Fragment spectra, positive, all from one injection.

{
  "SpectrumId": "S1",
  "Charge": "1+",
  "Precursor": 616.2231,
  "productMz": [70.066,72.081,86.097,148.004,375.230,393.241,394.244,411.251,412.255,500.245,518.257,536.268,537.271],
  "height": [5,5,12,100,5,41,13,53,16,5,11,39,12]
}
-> Likely formula C26H43NO10S2 ([M+Na]+, ion C26H43NNaO10S2+). Retention time: 175 s.
Possible structures for C26H43NO10S2 [M+Na]+ (probability): CC(CCC(=O)NCCS(=O)(=O)O)C1CCC2C3C(=O)CC4CC(OS(=O)(=O)O)CCC4(C)C3CC(O)C12C (in silico) 0.07; CC(CCC(=O)NCCS(=O)(=O)O)C1CCC2C3C(OS(=O)(=O)O)CC4CC(=O)CCC4(C)C3CC(O)C12C (in silico) 0.04; not listed 0.89

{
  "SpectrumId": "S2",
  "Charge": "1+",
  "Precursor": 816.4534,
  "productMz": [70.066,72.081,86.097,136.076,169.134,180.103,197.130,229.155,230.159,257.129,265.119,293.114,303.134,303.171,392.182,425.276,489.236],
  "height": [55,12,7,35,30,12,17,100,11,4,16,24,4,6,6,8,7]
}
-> Peaks explained: 229.155 C11H21N2O3+, 136.076 C8H10NO+, 70.066 C4H8N+. Likely formula C40H61N7O11 ([M+H]+, ion C40H62N7O11+). Likely class: Carboxylic acids and derivatives. Retention time: 177 s.

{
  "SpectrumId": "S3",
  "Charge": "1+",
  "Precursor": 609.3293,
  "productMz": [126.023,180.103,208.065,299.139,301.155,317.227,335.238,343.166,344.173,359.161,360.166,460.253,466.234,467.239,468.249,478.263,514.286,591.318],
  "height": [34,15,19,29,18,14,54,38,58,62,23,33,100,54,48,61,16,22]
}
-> Likely formula C33H44N4O7 ([M+H]+, ion C33H45N4O7+). Retention time: 184 s.

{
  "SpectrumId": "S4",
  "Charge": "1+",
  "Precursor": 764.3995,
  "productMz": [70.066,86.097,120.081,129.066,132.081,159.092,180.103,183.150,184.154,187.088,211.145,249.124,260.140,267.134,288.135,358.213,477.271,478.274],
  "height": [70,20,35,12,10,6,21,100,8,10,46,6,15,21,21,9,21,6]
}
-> Likely formula C39H53N7O9 ([M+H]+, ion C39H54N7O9+). Retention time: 191 s.

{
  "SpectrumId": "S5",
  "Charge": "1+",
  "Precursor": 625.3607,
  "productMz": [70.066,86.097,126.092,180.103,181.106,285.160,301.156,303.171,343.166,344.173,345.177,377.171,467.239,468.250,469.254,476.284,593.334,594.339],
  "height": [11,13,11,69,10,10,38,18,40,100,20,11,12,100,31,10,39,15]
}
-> Likely formula C34H48N4O7 ([M+H]+, ion C34H49N4O7+). Likely class: Tetrapyrroles and derivatives. Retention time: 193 s.

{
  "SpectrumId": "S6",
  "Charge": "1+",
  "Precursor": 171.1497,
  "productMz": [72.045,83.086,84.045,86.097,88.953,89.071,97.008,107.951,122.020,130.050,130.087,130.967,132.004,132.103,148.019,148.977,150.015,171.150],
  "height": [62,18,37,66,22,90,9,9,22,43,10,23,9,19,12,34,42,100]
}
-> Main product ions: 89.071 C3H9N2O+, 86.097 C5H12N+, 84.045 C4H6NO+, 83.086 C6H11+, 72.045 C3H6NO+. Likely formula C9H18N2O ([M+H]+, ion C9H19N2O+). Retention time: 200 s.

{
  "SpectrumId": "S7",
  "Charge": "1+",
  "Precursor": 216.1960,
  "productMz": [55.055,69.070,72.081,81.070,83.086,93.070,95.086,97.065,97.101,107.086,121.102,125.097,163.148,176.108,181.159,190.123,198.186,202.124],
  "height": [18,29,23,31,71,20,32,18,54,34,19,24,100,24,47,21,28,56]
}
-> Assigned ions: 163.148 C12H19+, 83.086 C6H11+. Composition C12H26NO2+; not identified further. Retention time: 204 s.

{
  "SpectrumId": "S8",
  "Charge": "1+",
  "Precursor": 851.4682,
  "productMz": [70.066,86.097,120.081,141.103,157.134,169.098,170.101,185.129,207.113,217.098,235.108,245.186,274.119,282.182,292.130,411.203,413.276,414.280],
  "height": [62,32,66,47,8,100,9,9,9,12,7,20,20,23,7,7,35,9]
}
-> Peaks explained: 169.098 C8H13N2O2+, 141.103 C7H13N2O+, 120.081 C8H10N+, 70.066 C4H8N+. Composition C43H63N8O10+; not identified further. Retention time: 205 s.

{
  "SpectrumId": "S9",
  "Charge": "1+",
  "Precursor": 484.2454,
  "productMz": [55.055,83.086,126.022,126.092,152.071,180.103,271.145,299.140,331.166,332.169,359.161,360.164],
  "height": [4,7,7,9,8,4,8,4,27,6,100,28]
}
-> Composition C26H34N3O6+; not identified further. Retention time: 205 s.

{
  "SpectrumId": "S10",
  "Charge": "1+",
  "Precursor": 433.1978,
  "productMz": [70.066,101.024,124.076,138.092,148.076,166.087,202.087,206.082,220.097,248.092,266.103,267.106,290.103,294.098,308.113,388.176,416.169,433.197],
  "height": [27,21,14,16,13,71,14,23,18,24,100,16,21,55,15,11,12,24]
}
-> Fragments: 294.098 C14H16NO6+, 266.103 C13H16NO5+, 166.087 C9H12NO2+. Composition C22H29N2O7+; not identified further. Retention time: 206 s.

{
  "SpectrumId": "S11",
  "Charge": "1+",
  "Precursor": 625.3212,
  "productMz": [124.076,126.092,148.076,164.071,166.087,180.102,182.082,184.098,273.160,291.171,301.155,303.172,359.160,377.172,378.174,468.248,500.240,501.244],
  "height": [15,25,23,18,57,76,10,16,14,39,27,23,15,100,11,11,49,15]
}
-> Main product ions: 377.172 C19H25N2O6+, 180.102 C10H14NO2+. Likely formula C33H44N4O8 ([M+H]+, ion C33H45N4O8+). Retention time: 208 s.

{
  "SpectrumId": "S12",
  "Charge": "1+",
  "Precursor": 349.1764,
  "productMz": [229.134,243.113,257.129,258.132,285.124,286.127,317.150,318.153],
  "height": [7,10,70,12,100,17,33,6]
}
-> Fragment formulas: 317.150 C17H21N2O4+, 285.124 C16H17N2O3+, 257.129 C15H17N2O2+. Likely formula C18H24N2O5 ([M+H]+, ion C18H25N2O5+). Retention time: 208 s.

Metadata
Organism: Mus musculus
Acquired on: Q-Exactive
Study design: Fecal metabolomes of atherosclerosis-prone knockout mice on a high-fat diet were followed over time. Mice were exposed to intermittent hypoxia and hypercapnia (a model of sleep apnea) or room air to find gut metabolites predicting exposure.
Material: feces
Study: assorted dataset
